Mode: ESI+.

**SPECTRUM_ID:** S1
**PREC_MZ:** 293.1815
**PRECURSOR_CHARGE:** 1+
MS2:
70.0655  25 C4H8N+
72.0811  28 C4H10N+
84.0809  13 C5H10N+
97.0761  10 C5H9N2+
110.0713  2
112.0870  10 C5H10N3+
114.0914  16 C6H12NO+
114.1026  74 C5H12N3+
131.1292  19 C5H15N4+
144.1021  5 C7H14NO2+
173.1399  40 C7H17N4O+
198.1124  10 C10H16NO3+ (CH9N3O2 lost)
203.1505  5 C8H19N4O2+ (C3H6O3 lost)
216.1233  28 C10H18NO4+ (CH7N3O lost)
234.1336  9 C10H20NO5+ (CH5N3 lost)
257.1608  37 C11H21N4O3+ (2 H2O lost)
275.1713  5 C11H23N4O4+ (H2O lost)
293.1816  100 C11H25N4O5+ (precursor)
Assignment: Likely formula C11H24N4O5 ([M+H]+, ion C11H25N4O5+). Class: Organooxygen compounds. Confidence 0.98. Retention 0.9 min.
Possible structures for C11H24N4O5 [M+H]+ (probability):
- NC(N)=NCCCCNCC(=O)C(O)C(O)C(O)CO (in silico), p=0.10
- NC(N)=NCCCCNC(C=O)C(O)C(O)C(O)CO (in silico), p=0.05
- NC(N)=NCCCCNCC1(O)OCC(O)C(O)C1O (in silico), p=0.03
- not listed, p=0.82

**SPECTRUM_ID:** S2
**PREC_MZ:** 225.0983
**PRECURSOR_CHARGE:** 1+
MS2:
82.0527  10
84.0809  20 C5H10N+
95.0604  4 C5H7N2+
110.0714  44 C5H8N3+
122.0713  21 C6H8N3+
130.0866  8 C6H12NO2+ (C3HN3O lost)
134.0711  5 C7H8N3+ (C2H5NO3 lost)
150.0663  8 C7H8N3O+ (C2H5NO2 lost)
152.0819  19 C7H10N3O+ (C2H3NO2 lost)
166.0612  10 C7H8N3O2+ (C2H5NO lost)
167.0929  25 C7H11N4O+ (C2H2O2 lost)
179.0928  25 C8H11N4O+ (CH2O2 lost)
180.0766  5 C8H10N3O2+ (CH3NO lost)
195.0877  30 C8H11N4O2+ (CH2O lost)
197.1035  13 C8H13N4O2+ (CO lost)
207.0878  14 C9H11N4O2+ (H2O lost)
208.0725  8 C9H10N3O3+ (NH3 lost)
225.0987  100 C9H13N4O3+ (precursor)
Assignment: Composition C9H13N4O3+; not identified further. Class: Carboxylic acids and derivatives. Confidence 1.00. Retention 1.0 min.

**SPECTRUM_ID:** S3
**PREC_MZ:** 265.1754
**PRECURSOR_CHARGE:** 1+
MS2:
81.0337  8 C5H5O+
84.0809  92 C5H10N+
86.0966  100 C5H12N+
98.0965  7 C6H12N+
103.1230  14 C5H15N2+
111.0440  5 C6H7O2+
164.1072  14 C10H14NO+
168.1018  7 C9H14NO2+ (C2H11NO3 lost)
181.1337  22 C10H17N2O+ (CH8O4 lost)
190.9888  15
194.1181  8 C11H16NO2+ (H9NO3 lost)
212.1283  40 C11H18NO3+ (2 H2O + NH3 lost)
218.9839  55
219.9850  4
229.1547  25 C11H21N2O3+ (2 H2O lost)
230.1389  16 C11H20NO4+ (H2O + NH3 lost)
247.1653  24 C11H23N2O4+ (H2O lost)
265.1757  44 C11H25N2O5+ (precursor)
Assignment: Likely formula C11H24N2O5 ([M+H]+, ion C11H25N2O5+). Class: Organooxygen compounds. Confidence 1.00. Retention 0.8 min.
Possible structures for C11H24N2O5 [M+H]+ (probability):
- NCCCCCNCC(=O)C(O)C(O)C(O)CO (in silico), p=0.11
- NCCCCCNC(C=O)C(O)C(O)C(O)CO (in silico), p=0.03
- not listed, p=0.86

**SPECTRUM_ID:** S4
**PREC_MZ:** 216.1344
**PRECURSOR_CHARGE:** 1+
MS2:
70.0281  3
70.0645  3
82.0643  12 C5H8N+
84.0799  26 C5H10N+
85.0388  14 C3H5N2O+
87.0543  3
112.0757  4 C6H10NO+
115.0503  19 C4H7N2O2+
126.0915  7 C7H12NO+ (C2H6N2O2 lost)
129.1023  6 C6H13N2O+ (C3H5NO2 lost)
143.0452  14 C5H7N2O3+ (C4H11N lost)
151.0865  3
153.1023  11 C8H13N2O+ (CH5NO2 lost)
169.0973  15 C8H13N2O2+ (CH5NO lost)
171.1129  13 C8H15N2O2+ (CH3NO lost)
181.0973  16 C9H13N2O2+ (H2O + NH3 lost)
199.1078  100 C9H15N2O3+ (NH3 lost)
216.1349  48 C9H18N3O3+ (precursor)
Assignment: Composition C9H18N3O3+; not identified further. Class: Carboxylic acids and derivatives. Confidence 0.99. Retention 1.0 min.

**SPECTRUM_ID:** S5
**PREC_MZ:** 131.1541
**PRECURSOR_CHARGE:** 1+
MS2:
72.0811  100 C4H10N+ (C3H9N lost)
97.0761  6
114.1027  29
Assignment: Likely formula C7H18N2 ([M+H]+, ion C7H19N2+). Class: Organonitrogen compounds. Confidence 0.98. Retention 0.9 min.
Possible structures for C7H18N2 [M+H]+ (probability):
- CC(C)NCC(C)(C)N, p=0.33
- N'-propylbutane-1,4-diamine, CCCNCCCCN, p=0.04
- not listed, p=0.63

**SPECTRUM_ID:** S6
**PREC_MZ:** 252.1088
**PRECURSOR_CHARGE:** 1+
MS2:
95.0604  4 C5H7N2+
108.0556  3
110.0713  28 C5H8N3+
162.0662  5 C8H8N3O+ (C2H6N2O2 lost)
165.0773  13 C7H9N4O+ (C3H5NO2 lost)
171.0665  4 C9H7N4+ (CH7NO3 lost)
172.0508  5 C9H6N3O+ (CH8N2O2 lost)
179.0930  5 C8H11N4O+ (C2H3NO2 lost)
189.0772  34 C9H9N4O+ (CH5NO2 lost)
190.0611  57 C9H8N3O2+ (CH6N2O lost)
193.0721  9 C8H9N4O2+ (C2H5NO lost)
207.0884  7 C9H11N4O2+ (CH3NO lost)
216.0874  3
217.0723  28 C10H9N4O2+ (H2O + NH3 lost)
218.0561  10
234.0972  10
235.0827  100 C10H11N4O3+ (NH3 lost)
252.1091  74 C10H14N5O3+ (precursor)
Assignment: Likely formula C10H13N5O3 ([M+H]+, ion C10H14N5O3+). Class: Carboxylic acids and derivatives. Confidence 0.82. Retention 1.0 min.
Possible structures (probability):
- NC(=O)CC1NC(=O)C(Cc2cnc[nH]2)NC1=O as [M+H]+ (in silico), p=0.20
- Asparaginyl-Histidine, NC(=O)CC(N)C(=O)NC(Cc1c[nH]cn1)C(=O)O as [M+H-H2O]+, p=0.04
- not listed, p=0.76

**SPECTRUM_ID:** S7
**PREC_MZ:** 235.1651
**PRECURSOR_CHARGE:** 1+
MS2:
81.0336  13 C5H5O+
84.0809  87 C5H10N+
84.9597  8
86.0965  100 C5H12N+
98.0601  3
98.0965  8 C6H12N+
103.1230  10 C5H15N2+
128.1068  4
158.1177  5 C8H16NO2+ (C2H7NO2 lost)
164.1071  30 C10H14NO+ (H9NO3 lost)
181.1337  7 C10H17N2O+ (3 H2O lost)
182.1176  24 C10H16NO2+ (2 H2O + NH3 lost)
199.1441  16 C10H19N2O2+ (2 H2O lost)
200.1281  14 C10H18NO3+ (H2O + NH3 lost)
216.9510  4
217.1550  11 C10H21N2O3+ (H2O lost)
218.1387  7 C10H20NO4+ (NH3 lost)
235.1654  26 C10H23N2O4+ (precursor)
Assignment: Likely formula C10H22N2O4 ([M+H]+, ion C10H23N2O4+). Class: Organooxygen compounds. Confidence 0.97. Retention 0.8 min.
Possible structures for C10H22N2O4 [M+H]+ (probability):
- 1-(5-aminopentylamino)-3,4,5-trihydroxypentan-2-one, NCCCCCNCC(=O)C(O)C(O)CO, p=0.39
- NCCCCCNCC1OC(O)C(O)C1O (in silico), p=0.03
- not listed, p=0.58

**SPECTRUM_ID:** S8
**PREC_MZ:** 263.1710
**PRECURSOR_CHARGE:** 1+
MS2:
70.0655  42 C4H8N+
72.0811  54 C4H10N+
84.0809  25 C5H10N+
86.0965  8 C5H12N+
97.0761  16 C5H9N2+
112.0869  15 C5H10N3+
114.0914  23 C6H12NO+
114.1027  100 C5H12N3+
131.1292  29 C5H15N4+
144.1021  15 C7H14NO2+
173.1399  58 C7H17N4O+ (C3H6O3 lost)
186.1124  34 C9H16NO3+ (CH7N3O lost)
204.0982  29 C7H14N3O4+ (C3H9N lost)
204.1231  18 C9H18NO4+ (CH5N3 lost)
221.1249  23 C7H17N4O4+ (C3H6 lost)
227.1506  44 C10H19N4O2+ (2 H2O lost)
246.1196  29
263.1717  97 C10H23N4O4+ (precursor)
Assignment: Likely formula C10H22N4O4 ([M+H]+, ion C10H23N4O4+). Confidence 0.89. Retention 0.9 min.

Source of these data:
Organism or sample type: Ampelomyces
Acquired on: Q Exactive
Method: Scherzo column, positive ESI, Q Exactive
Extract: methanol-water (1:1)
Material: fungal Mycelia
Project: Tomato Endophyte Positive Mode
Accession: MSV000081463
